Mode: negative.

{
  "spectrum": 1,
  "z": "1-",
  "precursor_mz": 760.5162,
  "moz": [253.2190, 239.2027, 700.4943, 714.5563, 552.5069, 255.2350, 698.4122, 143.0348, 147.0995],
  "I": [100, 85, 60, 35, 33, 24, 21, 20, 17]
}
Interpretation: Level 3: PC 15:1_16:1 | C39H74NO8P | [M+HCOO]-. Elutes at 7.7 min. Energy setting: 25.
Assigned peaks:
  143.0348 C6H7O4-
  239.2027 C15H27O2-
  253.2190 C16H29O2-
  700.4943 C38H71NO8P- (C2H4O2 lost)

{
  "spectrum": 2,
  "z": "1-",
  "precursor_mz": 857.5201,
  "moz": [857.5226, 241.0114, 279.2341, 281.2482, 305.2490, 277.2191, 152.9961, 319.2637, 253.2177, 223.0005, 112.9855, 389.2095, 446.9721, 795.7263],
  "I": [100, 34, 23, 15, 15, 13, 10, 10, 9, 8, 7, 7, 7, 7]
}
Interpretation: [M-H]- of PI 36:4, C45H79O13P (rule-based lipid annotation). Sum composition; the individual chains are not resolved. Elutes at 7.7 min. Energy setting: 25.
Assigned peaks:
  152.9961 C3H6O5P-
  253.2177 C16H29O2-
  277.2191 C18H29O2-
  279.2341 C18H31O2-
  305.2490 C20H33O2-
  857.5226 precursor

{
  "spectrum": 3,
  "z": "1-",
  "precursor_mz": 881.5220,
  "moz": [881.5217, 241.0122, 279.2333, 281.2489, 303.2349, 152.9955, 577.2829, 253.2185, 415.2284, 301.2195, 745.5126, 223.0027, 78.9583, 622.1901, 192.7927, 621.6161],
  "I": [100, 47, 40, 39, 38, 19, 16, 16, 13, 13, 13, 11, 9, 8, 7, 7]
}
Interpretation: phosphatidylinositol; PI 38:6; C47H79O13P; [M-H]-. Sum composition; the individual chains are not resolved. Elutes at 7.7 min. Energy setting: 25.
Assigned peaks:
  152.9955 C3H6O5P-
  223.0027 C6H8O7P-
  241.0122 C6H10O8P-
  253.2185 C16H29O2-
  279.2333 C18H31O2-
  281.2489 C18H33O2-
  303.2349 C20H31O2-
  415.2284 C28H31O3-
  881.5217 precursor

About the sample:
Source: Homo sapiens
Acquired on: ABI Sciex 6600 TripleTOF
Material: Cultured cells
Strain: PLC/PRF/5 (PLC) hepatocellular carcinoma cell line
Genotype: circLARP2 knockout
Sample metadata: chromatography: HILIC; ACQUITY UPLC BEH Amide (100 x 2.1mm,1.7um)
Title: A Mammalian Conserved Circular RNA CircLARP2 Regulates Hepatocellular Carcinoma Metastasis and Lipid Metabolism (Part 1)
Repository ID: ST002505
